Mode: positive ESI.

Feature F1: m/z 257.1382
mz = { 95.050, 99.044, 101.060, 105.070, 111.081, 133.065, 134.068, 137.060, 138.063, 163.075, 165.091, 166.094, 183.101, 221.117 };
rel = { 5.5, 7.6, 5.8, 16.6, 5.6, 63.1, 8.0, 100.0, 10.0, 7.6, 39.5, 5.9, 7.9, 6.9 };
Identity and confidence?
Ion C13H21O5+, likely [M+H]+ of C13H20O5; structure open. tR 2.1 min.
Assigned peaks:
221.117 = C13H17O3+ (loss of 2 H2O)
183.101 = C10H15O3+ (loss of C3H6O2)
165.091 = C10H13O2+ (loss of C3H8O3)
163.075 = C10H11O2+ (loss of C3H10O3)
137.060 = C8H9O2+ (loss of C5H12O3)
133.065 = C9H9O+ (loss of C4H12O4)
111.081 = C7H11O+ (loss of C6H10O4)
105.070 = C8H9+ (loss of C5H12O5)
101.060 = C5H9O2+ (loss of C8H12O3)
99.044 = C5H7O2+ (loss of C8H14O3)
95.050 = C6H7O+ (loss of C7H14O4)
Ranked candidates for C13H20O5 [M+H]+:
2-[4-(3-Hydroxypropyl)-2-methoxyphenoxy]-1,3-propanediol, COc1cc(CCCO)ccc1OC(CO)CO (0.18)
other (0.82)

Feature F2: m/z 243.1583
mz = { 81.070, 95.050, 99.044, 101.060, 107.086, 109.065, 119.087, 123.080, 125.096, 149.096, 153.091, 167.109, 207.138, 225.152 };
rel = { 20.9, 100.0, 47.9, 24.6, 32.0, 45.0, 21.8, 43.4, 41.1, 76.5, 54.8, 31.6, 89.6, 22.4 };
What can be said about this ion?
The ion is C13H23O4+. tR 2.1 min.
Assigned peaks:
207.138 = C13H19O2+ (loss of 2 H2O)
153.091 = C9H13O2+ (loss of C4H10O2)
149.096 = C10H13O+ (loss of C3H10O3)
125.096 = C8H13O+ (loss of C5H10O3)
123.080 = C8H11O+ (loss of C5H12O3)
109.065 = C7H9O+ (loss of C6H14O3)
107.086 = C8H11+ (loss of C5H12O4)
101.060 = C5H9O2+ (loss of C8H14O2)
99.044 = C5H7O2+ (loss of C8H16O2)
95.050 = C6H7O+ (loss of C7H16O3)
81.070 = C6H9+ (loss of C7H14O4)

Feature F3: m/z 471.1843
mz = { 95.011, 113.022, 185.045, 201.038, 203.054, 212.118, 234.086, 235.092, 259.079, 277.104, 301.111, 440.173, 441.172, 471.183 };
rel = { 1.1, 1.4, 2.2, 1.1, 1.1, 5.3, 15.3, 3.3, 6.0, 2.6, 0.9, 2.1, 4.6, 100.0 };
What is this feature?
Ion C20H32NaO11+, likely [M+Na]+ of C20H32O11; structure open. tR 2.1 min.
Assigned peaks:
471.183 = C20H32NaO11+ precursor
441.172 = C19H30NaO10+ (loss of CH2O)
277.104 = C13H18NaO5+ (loss of C7H14O6)
259.079 = C9H16NaO7+
234.086 = C11H15NaO4+•
203.054 = C8H11O6+
201.038 = C8H9O6+
185.045 = C8H9O5+
95.011 = C3H4NaO2+
Ranked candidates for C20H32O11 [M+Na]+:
COc1cc(CCCO)cc(OC)c1OC(CO)COC1OC(CO)C(O)C(O)C1O (in silico) (0.19)
COc1cc(OC(CO)COC2OC(CO)C(O)C(O)C2O)c(OC)cc1CCCO (0.13)
other (0.68)

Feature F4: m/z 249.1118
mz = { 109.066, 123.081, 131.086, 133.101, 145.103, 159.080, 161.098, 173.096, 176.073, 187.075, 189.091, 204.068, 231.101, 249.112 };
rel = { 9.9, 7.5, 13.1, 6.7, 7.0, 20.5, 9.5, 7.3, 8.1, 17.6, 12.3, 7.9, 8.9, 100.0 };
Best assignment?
The ion is C14H17O4+. tR 2.1 min.
Assigned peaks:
249.112 = C14H17O4+ precursor
231.101 = C14H15O3+ (loss of H2O)
189.091 = C12H13O2+ (loss of C2H4O2)
187.075 = C12H11O2+ (loss of C2H6O2)
173.096 = C12H13O+ (loss of C2H4O3)
159.080 = C11H11O+ (loss of C3H6O3)
133.101 = C10H13+ (loss of C4H4O4)
131.086 = C10H11+ (loss of C4H6O4)
123.081 = C8H11O+ (loss of C6H6O3)

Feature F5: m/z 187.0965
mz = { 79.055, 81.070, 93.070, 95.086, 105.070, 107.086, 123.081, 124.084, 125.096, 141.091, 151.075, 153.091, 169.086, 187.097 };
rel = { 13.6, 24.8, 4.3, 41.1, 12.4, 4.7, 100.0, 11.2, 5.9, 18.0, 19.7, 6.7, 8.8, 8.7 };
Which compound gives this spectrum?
The ion is C9H15O4+. tR 2.1 min.
Assigned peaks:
187.097 = C9H15O4+ precursor
169.086 = C9H13O3+ (loss of H2O)
151.075 = C9H11O2+ (loss of 2 H2O)
141.091 = C8H13O2+ (loss of CH2O2)
125.096 = C8H13O+ (loss of CH2O3)
123.081 = C8H11O+ (loss of CH2O2 + H2O)
107.086 = C8H11+ (loss of CH4O4)
105.070 = C8H9+ (loss of CH6O4)
95.086 = C7H11+ (loss of C2H4O4)
93.070 = C7H9+ (loss of C2H6O4)
81.070 = C6H9+ (loss of C3H6O4)
79.055 = C6H7+ (loss of C3H8O4)

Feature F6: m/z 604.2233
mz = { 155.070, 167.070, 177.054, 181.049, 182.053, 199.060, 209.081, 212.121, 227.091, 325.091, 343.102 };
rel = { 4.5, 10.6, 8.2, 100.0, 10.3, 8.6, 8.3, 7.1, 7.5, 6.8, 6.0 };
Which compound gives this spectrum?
Ion C26H38NO15+, likely [M+NH4]+ of C26H34O15; structure open. Class: Tannins. tR 2.1 min.
Assigned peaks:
343.102 = C15H19O9+
325.091 = C15H17O8+
227.091 = C11H15O5+
209.081 = C11H13O4+
199.060 = C9H11O5+
181.049 = C9H9O4+
177.054 = C10H9O3+
167.070 = C9H11O3+
155.070 = C8H11O3+
Ranked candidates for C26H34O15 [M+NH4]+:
COc1cc(C(=O)OCC2OC(OC(CO)C(O)c3cc(OC)c(O)c(OC)c3)C(O)C(O)C2O)cc(OC)c1O (0.45)
COc1cc(C(=O)OCC2OC(Oc3c(OC)cc(C(O)C(O)CO)cc3OC)C(O)C(O)C2O)cc(OC)c1O (in silico) (0.10)
other (0.45)

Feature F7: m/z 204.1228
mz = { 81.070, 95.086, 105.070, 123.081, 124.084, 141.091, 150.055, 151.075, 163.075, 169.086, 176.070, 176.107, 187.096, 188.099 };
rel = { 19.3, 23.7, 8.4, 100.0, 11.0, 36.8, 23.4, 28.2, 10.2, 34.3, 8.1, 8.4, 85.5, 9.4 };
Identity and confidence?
The ion is C9H18NO4+. tR 2.1 min.
Assigned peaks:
187.096 = C9H15O4+ (loss of NH3)
169.086 = C9H13O3+ (loss of H2O + NH3)
151.075 = C9H11O2+ (loss of 2 H2O + NH3)
141.091 = C8H13O2+ (loss of CH5NO2)
123.081 = C8H11O+ (loss of CH7NO3)
105.070 = C8H9+ (loss of CH9NO4)
95.086 = C7H11+ (loss of C2H7NO4)
81.070 = C6H9+ (loss of C3H9NO4)

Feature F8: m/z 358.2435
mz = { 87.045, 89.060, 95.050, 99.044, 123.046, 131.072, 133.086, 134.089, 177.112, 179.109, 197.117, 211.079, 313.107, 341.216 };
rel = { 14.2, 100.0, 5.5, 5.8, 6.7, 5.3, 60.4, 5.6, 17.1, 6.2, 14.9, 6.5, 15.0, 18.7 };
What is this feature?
Ion C15H36NO8+, likely [M+NH4]+ of C15H32O8; structure open. tR 2.1 min.
Assigned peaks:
341.216 = C15H33O8+ (loss of NH3)
177.112 = C8H17O4+ (loss of C7H19NO4)
133.086 = C6H13O3+
99.044 = C5H7O2+
95.050 = C6H7O+
89.060 = C4H9O2+
87.045 = C4H7O2+
Ranked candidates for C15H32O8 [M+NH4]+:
COCCOCCOCCOCCOCCOCCOCCO (0.30)
OCCCOCCOCCOCCOCCOCCOCCO (0.19)
CC(O)COCCOCCOCCOCCOCCOCCO (0.17)
CC(CO)OCCOCCOCCOCCOCCOCCO (in silico) (0.03)
other (0.31)

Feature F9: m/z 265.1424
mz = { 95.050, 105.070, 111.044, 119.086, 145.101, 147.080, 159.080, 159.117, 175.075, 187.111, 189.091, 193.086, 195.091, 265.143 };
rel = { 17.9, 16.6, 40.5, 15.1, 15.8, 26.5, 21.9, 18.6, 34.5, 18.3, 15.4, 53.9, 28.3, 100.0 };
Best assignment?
The ion is C15H21O4+. tR 2.1 min.
Assigned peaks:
265.143 = C15H21O4+ precursor
193.086 = C11H13O3+ (loss of C4H8O)
189.091 = C12H13O2+ (loss of C3H8O2)
187.111 = C13H15O+ (loss of C2H6O3)
175.075 = C11H11O2+ (loss of C4H10O2)
159.117 = C12H15+ (loss of C3H6O4)
159.080 = C11H11O+ (loss of C4H10O3)
147.080 = C10H11O+ (loss of C5H10O3)
145.101 = C11H13+ (loss of C4H8O4)
119.086 = C9H11+ (loss of C6H10O4)
111.044 = C6H7O2+ (loss of C9H14O2)
105.070 = C8H9+ (loss of C7H12O4)
95.050 = C6H7O+ (loss of C9H14O3)

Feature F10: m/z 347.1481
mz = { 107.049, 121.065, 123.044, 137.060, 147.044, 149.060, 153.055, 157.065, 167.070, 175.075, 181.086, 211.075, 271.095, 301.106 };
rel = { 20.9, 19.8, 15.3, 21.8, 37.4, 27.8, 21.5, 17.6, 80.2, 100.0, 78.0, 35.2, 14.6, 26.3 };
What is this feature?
The ion is C19H23O6+. tR 2.1 min.
Assigned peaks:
301.106 = C17H17O5+ (loss of C2H6O)
271.095 = C16H15O4+ (loss of C3H8O2)
211.075 = C14H11O2+ (loss of C5H12O4)
181.086 = C10H13O3+ (loss of C9H10O3)
175.075 = C11H11O2+ (loss of C8H12O4)
167.070 = C9H11O3+ (loss of C10H12O3)
157.065 = C11H9O+ (loss of C8H14O5)
153.055 = C8H9O3+ (loss of C11H14O3)
149.060 = C9H9O2+ (loss of C10H14O4)
147.044 = C9H7O2+
137.060 = C8H9O2+
123.044 = C7H7O2+
121.065 = C8H9O+
107.049 = C7H7O+

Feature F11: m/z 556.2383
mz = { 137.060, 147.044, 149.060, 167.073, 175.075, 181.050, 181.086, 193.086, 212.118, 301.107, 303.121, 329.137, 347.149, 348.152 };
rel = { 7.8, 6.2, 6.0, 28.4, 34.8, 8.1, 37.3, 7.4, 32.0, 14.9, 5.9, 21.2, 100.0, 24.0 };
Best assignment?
The ion is C26H38NO12+. Class: 2-arylbenzofuran flavonoids. tR 2.1 min.
Assigned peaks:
347.149 = C19H23O6+
329.137 = C19H21O5+
303.121 = C17H19O5+
301.107 = C17H17O5+
193.086 = C11H13O3+
181.086 = C10H13O3+
181.050 = C9H9O4+
175.075 = C11H11O2+
167.073 = C12H9N+•
149.060 = C9H9O2+
147.044 = C9H7O2+
137.060 = C8H9O2+

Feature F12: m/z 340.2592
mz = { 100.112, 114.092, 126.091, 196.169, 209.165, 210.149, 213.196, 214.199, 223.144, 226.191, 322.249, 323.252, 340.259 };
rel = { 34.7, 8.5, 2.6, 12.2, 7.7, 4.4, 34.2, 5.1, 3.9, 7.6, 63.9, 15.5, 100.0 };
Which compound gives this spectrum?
Ion C18H34N3O3+, likely [M+H]+ of C18H33N3O3; structure open. tR 2.1 min.
Assigned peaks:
340.259 = C18H34N3O3+ precursor
322.249 = C18H32N3O2+ (loss of H2O)
226.191 = C12H24N3O+ (loss of C6H10O2)
223.144 = C12H19N2O2+ (loss of C6H15NO)
213.196 = C12H25N2O+ (loss of C6H9NO2)
210.149 = C12H20NO2+ (loss of C6H14N2O)
209.165 = C12H21N2O+ (loss of C6H13NO2)
196.169 = C12H22NO+ (loss of C6H12N2O2)
126.091 = C7H12NO+
114.092 = C6H12NO+
100.112 = C6H14N+
Ranked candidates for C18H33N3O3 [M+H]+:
O=C1CCCCCNC(=O)CCCCC(=O)NCCCCCCN1 (in silico) (0.17)
O=C1CCCCCNC(=O)CCCCCNC(=O)CCCCCN1 (0.12)
other (0.71)

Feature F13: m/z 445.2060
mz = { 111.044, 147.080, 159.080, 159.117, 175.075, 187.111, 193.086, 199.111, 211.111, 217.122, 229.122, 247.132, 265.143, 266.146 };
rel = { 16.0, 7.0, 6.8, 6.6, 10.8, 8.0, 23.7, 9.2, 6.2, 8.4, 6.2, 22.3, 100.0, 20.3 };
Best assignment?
[M+H]+ of C21H32O10; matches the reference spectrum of CC(C=CC1(O)C2(C)COC1(C)CC(OC1OC(CO)C(O)C(O)C1O)C2)=CC(=O)O. Isomers are not excluded. tR 2.1 min.
Assigned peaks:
265.143 = C15H21O4+ (loss of C6H12O6)
247.132 = C15H19O3+ (loss of C6H14O7)
229.122 = C15H17O2+
217.122 = C14H17O2+
211.111 = C15H15O+
199.111 = C14H15O+
193.086 = C11H13O3+
187.111 = C13H15O+
175.075 = C11H11O2+
159.117 = C12H15+
159.080 = C11H11O+
147.080 = C10H11O+
111.044 = C6H7O2+

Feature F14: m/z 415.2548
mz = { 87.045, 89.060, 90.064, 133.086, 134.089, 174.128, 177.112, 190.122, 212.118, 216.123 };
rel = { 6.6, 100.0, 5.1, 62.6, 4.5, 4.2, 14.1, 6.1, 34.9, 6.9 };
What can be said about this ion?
The ion is C18H39O10+. Class: Organooxygen compounds. tR 2.2 min.
Assigned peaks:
177.112 = C8H17O4+
133.086 = C6H13O3+
89.060 = C4H9O2+
87.045 = C4H7O2+

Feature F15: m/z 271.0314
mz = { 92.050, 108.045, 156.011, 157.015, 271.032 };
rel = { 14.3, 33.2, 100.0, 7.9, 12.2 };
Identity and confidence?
C9H10N4O2S2, seen as [M+H]+. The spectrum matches sulfamethizole, Cc1nnc(NS(=O)(=O)c2ccc(N)cc2)s1 (MSI level 2). tR 2.2 min.
Assigned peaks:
271.032 = C9H11N4O2S2+ precursor
156.011 = C6H6NO2S+ (*S(=O)(=O)c1ccc(N)cc1)
108.045 = C6H6NO+ (loss of C3H5N3OS2)
92.050 = C6H6N+ (*c1ccc(N)cc1)

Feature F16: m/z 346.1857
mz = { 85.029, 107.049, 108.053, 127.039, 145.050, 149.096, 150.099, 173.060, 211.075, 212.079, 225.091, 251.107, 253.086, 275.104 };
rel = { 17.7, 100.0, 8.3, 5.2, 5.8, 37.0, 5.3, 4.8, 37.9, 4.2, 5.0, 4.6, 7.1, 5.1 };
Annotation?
Ion C16H28NO7+, likely [M+NH4]+ of C16H24O7; structure open. tR 2.2 min.
Assigned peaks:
173.060 = C11H9O2+ (loss of C5H19NO5)
149.096 = C10H13O+ (loss of C6H15NO6)
145.050 = C6H9O4+
127.039 = C6H7O3+
107.049 = C7H7O+
85.029 = C4H5O2+
Ranked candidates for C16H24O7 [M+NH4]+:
Rhododendrin, CC(CCc1ccc(O)cc1)OC1OC(CO)C(O)C(O)C1O (0.46)
CC(O)CCc1ccc(OC2OC(CO)C(O)C(O)C2O)cc1 (0.17)
other (0.37)

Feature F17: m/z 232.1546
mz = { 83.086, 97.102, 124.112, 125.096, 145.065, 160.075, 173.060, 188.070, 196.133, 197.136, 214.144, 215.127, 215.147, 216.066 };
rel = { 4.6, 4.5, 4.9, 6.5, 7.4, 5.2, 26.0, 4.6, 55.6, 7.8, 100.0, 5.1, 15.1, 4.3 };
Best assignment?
The ion is C11H22NO4+. tR 2.2 min.
Assigned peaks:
215.127 = C11H19O4+ (loss of NH3)
214.144 = C11H20NO3+ (loss of H2O)
196.133 = C11H18NO2+ (loss of 2 H2O)
125.096 = C8H13O+ (loss of C3H9NO3)
124.112 = C8H14N+ (loss of C3H8O4)
97.102 = C7H13+ (loss of C4H9NO4)
83.086 = C6H11+ (loss of C5H11NO4)

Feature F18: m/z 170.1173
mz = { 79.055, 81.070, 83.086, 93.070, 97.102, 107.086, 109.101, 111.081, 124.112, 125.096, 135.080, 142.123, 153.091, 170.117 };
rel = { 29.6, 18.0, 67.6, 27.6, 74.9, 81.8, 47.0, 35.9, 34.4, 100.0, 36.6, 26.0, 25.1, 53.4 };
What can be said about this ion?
The ion is C9H16NO2+. tR 2.2 min.
Assigned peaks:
170.117 = C9H16NO2+ precursor
153.091 = C9H13O2+ (loss of NH3)
142.123 = C8H16NO+ (loss of CO)
135.080 = C9H11O+ (loss of H2O + NH3)
125.096 = C8H13O+ (loss of CH3NO)
124.112 = C8H14N+ (loss of CH2O2)
111.081 = C7H11O+ (loss of C2H5NO)
109.101 = C8H13+ (loss of CH3NO2)
107.086 = C8H11+ (loss of CH5NO2)
97.102 = C7H13+ (loss of C2H3NO2)
93.070 = C7H9+ (loss of C2H7NO2)
83.086 = C6H11+ (loss of C3H5NO2)
81.070 = C6H9+ (loss of C3H7NO2)
79.055 = C6H7+ (loss of C3H9NO2)
Ranked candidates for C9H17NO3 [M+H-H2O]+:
9-amino-9-oxononanoic acid, NC(=O)CCCCCCCC(=O)O (0.10)
other (0.90)

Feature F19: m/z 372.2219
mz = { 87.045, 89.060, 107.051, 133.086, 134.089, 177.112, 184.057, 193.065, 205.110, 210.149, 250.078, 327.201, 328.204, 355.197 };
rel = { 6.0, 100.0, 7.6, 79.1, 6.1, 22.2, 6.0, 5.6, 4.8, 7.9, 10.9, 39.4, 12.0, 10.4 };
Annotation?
Ion C15H34NO9+, likely [M+NH4]+ of C15H30O9; structure open. Class: Carboxylic acids and derivatives. tR 2.2 min.
Assigned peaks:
355.197 = C15H31O9+ (loss of NH3)
327.201 = C14H31O8+ (loss of CH3NO)
210.149 = C12H20NO2+ (loss of C3H14O7)
177.112 = C8H17O4+ (loss of C7H17NO5)
133.086 = C6H13O3+
89.060 = C4H9O2+
87.045 = C4H7O2+
Ranked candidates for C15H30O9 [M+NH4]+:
O=C(O)CCOCCOCCOCCOCCOCCOCCO (0.43)
COC(=O)COCCOCCOCCOCCOCCOCCO (0.09)
other (0.48)

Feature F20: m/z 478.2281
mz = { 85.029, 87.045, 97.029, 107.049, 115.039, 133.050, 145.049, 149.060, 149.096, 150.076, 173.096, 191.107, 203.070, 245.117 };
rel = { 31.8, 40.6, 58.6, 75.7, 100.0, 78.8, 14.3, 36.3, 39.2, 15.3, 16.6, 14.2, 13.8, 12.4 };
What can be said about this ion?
Level 2: C21H32O11 | [M+NH4]+ | CC(CCc1ccc(O)cc1)OC1OC(COC2OCC(O)(CO)C2O)C(O)C(O)C1O Isomers are not excluded. Class: Lipids and lipid-like molecules / Fatty Acyls. tR 2.2 min.
Assigned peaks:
245.117 = C15H17O3+
203.070 = C12H11O3+
191.107 = C12H15O2+
173.096 = C12H13O+
150.076 = C5H12NO4+
149.096 = C10H13O+
149.060 = C9H9O2+
145.049 = C6H9O4+
133.050 = C5H9O4+
115.039 = C5H7O3+
107.049 = C7H7O+
97.029 = C5H5O2+
87.045 = C4H7O2+
85.029 = C4H5O2+

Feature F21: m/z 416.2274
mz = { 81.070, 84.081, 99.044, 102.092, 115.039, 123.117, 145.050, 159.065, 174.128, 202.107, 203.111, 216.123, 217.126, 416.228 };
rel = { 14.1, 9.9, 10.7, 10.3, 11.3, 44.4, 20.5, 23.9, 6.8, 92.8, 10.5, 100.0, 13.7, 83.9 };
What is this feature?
Ion C20H34NO8+, likely [M+H]+ of C20H33NO8; structure open. tR 2.2 min.
Assigned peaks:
416.228 = C20H34NO8+ precursor
216.123 = C10H18NO4+
202.107 = C9H16NO4+
174.128 = C12H16N+
159.065 = C7H11O4+
145.050 = C6H9O4+
123.117 = C9H15+
115.039 = C5H7O3+
102.092 = C5H12NO+
99.044 = C5H7O2+
84.081 = C5H10N+
81.070 = C6H9+

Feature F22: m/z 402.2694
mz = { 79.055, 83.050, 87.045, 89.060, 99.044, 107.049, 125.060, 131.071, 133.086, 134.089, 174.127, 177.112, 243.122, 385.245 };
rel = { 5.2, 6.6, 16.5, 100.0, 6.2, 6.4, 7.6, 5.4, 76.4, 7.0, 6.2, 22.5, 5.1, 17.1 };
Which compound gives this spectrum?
Ion C17H40NO9+, likely [M+NH4]+ of C17H36O9; structure open. Class: Organooxygen compounds. tR 2.3 min.
Assigned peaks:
385.245 = C17H37O9+ (loss of NH3)
177.112 = C8H17O4+
174.127 = C12H16N+
133.086 = C6H13O3+
131.071 = C6H11O3+
125.060 = C7H9O2+
107.049 = C7H7O+
99.044 = C5H7O2+
89.060 = C4H9O2+
87.045 = C4H7O2+
83.050 = C5H7O+
79.055 = C6H7+
Ranked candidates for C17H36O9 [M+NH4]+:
COCCOCCOCCOCCOCCOCCOCCOCCO (0.10)
CC(O)COCCOCCOCCOCCOCCOCCOCCO (0.04)
OCCCOCCOCCOCCOCCOCCOCCOCCO (in silico) (0.03)
other (0.83)

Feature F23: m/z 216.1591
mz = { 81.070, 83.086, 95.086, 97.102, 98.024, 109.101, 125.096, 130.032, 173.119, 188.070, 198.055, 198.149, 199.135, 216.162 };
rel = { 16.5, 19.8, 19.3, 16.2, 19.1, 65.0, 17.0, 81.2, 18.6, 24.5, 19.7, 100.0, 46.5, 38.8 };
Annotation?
The ion is C11H22NO3+. tR 2.3 min.
Assigned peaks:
198.149 = C11H20NO2+ (loss of H2O)
125.096 = C8H13O+ (loss of C3H9NO2)
109.101 = C8H13+ (loss of C3H9NO3)
98.024 = C4H4NO2+ (loss of C7H18O)
97.102 = C7H13+ (loss of C4H9NO3)
95.086 = C7H11+ (loss of C4H11NO3)
83.086 = C6H11+ (loss of C5H11NO3)
81.070 = C6H9+ (loss of C5H13NO3)
Ranked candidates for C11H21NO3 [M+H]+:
N-(4-oxo-nonanoyl)-ethanolamine, CCCCCC(=O)CCC(=O)NCCO (0.17)
other (0.83)

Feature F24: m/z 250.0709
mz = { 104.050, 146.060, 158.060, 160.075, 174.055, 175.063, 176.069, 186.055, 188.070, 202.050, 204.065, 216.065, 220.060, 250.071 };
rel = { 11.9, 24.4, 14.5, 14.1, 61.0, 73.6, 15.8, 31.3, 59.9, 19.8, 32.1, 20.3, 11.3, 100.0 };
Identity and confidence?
Ion C12H12NO5+, likely [M+H]+ of C12H11NO5; structure open. tR 2.3 min.
Assigned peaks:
250.071 = C12H12NO5+ precursor
220.060 = C11H10NO4+ (loss of CH2O)
204.065 = C11H10NO3+ (loss of CH2O2)
202.050 = C11H8NO3+ (loss of CH4O2)
188.070 = C11H10NO2+ (loss of CH2O3)
186.055 = C11H8NO2+ (loss of CH2O2 + H2O)
175.063 = C10H9NO2+•
174.055 = C10H8NO2+ (loss of C2H4O3)
160.075 = C10H10NO+ (loss of C2H2O4)
158.060 = C10H8NO+ (loss of C2H4O4)
146.060 = C9H8NO+ (loss of C3H4O4)
104.050 = C7H6N+ (loss of C5H6O5)
Ranked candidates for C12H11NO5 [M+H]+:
2,3-dihydroxy-3-(4-oxo-1H-quinolin-7-yl)propanoic acid, O=C(O)C(O)C(O)c1ccc2c(=O)cc[nH]c2c1 (0.07)
2,3-dihydroxy-3-(4-oxo-1H-quinolin-8-yl)propanoic acid, O=C(O)C(O)C(O)c1cccc2c(=O)cc[nH]c12 (0.04)
other (0.89)

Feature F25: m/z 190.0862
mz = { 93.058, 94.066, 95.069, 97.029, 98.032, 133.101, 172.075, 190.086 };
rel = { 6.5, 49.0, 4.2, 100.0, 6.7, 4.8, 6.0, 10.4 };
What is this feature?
Ion C11H12NO2+, likely [M+H]+ of C11H11NO2; structure open. tR 2.3 min.
Assigned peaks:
190.086 = C11H12NO2+ precursor
172.075 = C11H10NO+ (loss of H2O)
97.029 = C5H5O2+ (loss of C6H7N)
94.066 = C6H8N+ (loss of C5H4O2)

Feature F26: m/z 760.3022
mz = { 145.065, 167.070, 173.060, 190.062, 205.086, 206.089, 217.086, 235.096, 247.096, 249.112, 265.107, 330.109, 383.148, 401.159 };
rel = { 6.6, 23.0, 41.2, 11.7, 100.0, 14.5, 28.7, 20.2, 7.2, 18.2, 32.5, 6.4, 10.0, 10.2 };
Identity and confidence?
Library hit: Eleutheroside E; C34H46O18; [M+NH4]+; COc1cc(C2OCC3C(c4cc(OC)c(OC5OC(CO)C(O)C(O)C5O)c(OC)c4)OCC23)cc(OC)c1OC1OC(CO)C(O)C(O)C1O. No standard was run, so an isomer is possible. Belongs to Lignans, neolignans and related compounds / Lignan glycosides. tR 2.3 min.
Assigned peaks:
401.159 = C22H25O7+
383.148 = C22H23O6+
265.107 = C14H17O5+
247.096 = C14H15O4+
235.096 = C13H15O4+
217.086 = C13H13O3+
205.086 = C12H13O3+
190.062 = C11H10O3+•
173.060 = C11H9O2+
167.070 = C9H11O3+
145.065 = C10H9O+

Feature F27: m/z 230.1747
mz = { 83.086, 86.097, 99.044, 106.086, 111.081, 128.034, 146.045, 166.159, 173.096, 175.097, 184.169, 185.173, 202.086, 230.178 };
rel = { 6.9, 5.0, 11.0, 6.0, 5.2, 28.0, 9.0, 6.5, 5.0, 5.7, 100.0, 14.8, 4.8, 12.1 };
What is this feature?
Ion C12H24NO3+, likely [M+H]+ of C12H23NO3; structure open. Class: Carboxylic acids and derivatives. tR 2.3 min.
Assigned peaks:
184.169 = C11H22NO+ (loss of CH2O2)
166.159 = C11H20N+ (loss of CH2O2 + H2O)
111.081 = C7H11O+ (loss of C5H13NO2)
106.086 = C4H12NO2+ (loss of C8H12O)
99.044 = C5H7O2+ (loss of C7H17NO)
86.097 = C5H12N+ (loss of C7H12O3)
83.086 = C6H11+ (loss of C6H13NO3)

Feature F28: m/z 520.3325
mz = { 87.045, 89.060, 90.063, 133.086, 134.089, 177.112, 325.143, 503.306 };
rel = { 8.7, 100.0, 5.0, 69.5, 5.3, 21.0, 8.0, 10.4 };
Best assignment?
Neutral formula C22H46O12 ([M+NH4]+); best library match undecaethylene glycol, SMILES C(COCCOCCOCCOCCOCCOCCOCCO)OCCOCCOCCO. tR 2.4 min.
Assigned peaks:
503.306 = C22H47O12+ (loss of NH3)
177.112 = C8H17O4+ (*CCOCCOCCOCCO)
133.086 = C6H13O3+ (*CCOCCOCCO)
89.060 = C4H9O2+ (*CCOCCO)
87.045 = C4H7O2+

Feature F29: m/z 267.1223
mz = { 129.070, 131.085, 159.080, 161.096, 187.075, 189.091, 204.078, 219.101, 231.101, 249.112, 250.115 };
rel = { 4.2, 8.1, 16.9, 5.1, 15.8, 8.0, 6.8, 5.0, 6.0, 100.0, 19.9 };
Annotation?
Ion C14H19O5+, likely [M+H]+ of C14H18O5; structure open. tR 2.4 min.
Assigned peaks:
249.112 = C14H17O4+ (loss of H2O)
231.101 = C14H15O3+ (loss of 2 H2O)
219.101 = C13H15O3+ (loss of CH4O2)
189.091 = C12H13O2+ (loss of C2H6O3)
187.075 = C12H11O2+ (loss of C2H8O3)
161.096 = C11H13O+ (loss of C3H6O4)
159.080 = C11H11O+ (loss of C3H8O4)
131.085 = C10H11+ (loss of C4H8O5)
129.070 = C10H9+ (loss of C4H10O5)

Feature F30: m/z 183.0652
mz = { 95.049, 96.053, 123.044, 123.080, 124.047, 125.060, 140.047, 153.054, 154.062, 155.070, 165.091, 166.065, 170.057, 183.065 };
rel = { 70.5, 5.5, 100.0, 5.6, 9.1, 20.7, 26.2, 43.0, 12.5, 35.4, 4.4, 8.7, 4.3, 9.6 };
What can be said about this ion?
Ion C9H11O4+, likely [M+H]+ of C9H10O4; structure open. tR 2.4 min.
Assigned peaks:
183.065 = C9H11O4+ precursor
155.070 = C8H11O3+ (loss of CO)
154.062 = C8H10O3+•
153.054 = C8H9O3+ (loss of CH2O)
140.047 = C7H8O3+•
125.060 = C7H9O2+ (loss of C2H2O2)
123.044 = C7H7O2+ (loss of C2H4O2)
95.049 = C6H7O+ (loss of C3H4O3)
Ranked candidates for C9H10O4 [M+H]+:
Syringaldehyde, COc1cc(C=O)cc(OC)c1O (0.29)
5-hydroxy-2,4-dimethoxybenzaldehyde, COc1cc(OC)c(C=O)cc1O (0.03)
4-hydroxy-2,5-dimethoxybenzaldehyde, COc1cc(C=O)c(OC)cc1O (0.03)
other (0.65)

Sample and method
Species named by the depositors: Bike
Mass spectrometer: Q Exactive
Preparation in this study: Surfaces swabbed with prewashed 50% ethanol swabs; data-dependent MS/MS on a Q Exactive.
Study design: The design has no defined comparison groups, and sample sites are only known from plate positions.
Sample: material: swab of bike, helmet or lock surface; setting: bike and helmet surfaces; extract: 50% ethanol swab
Title: Wide MS Course Human Habitat Group 1
Accession: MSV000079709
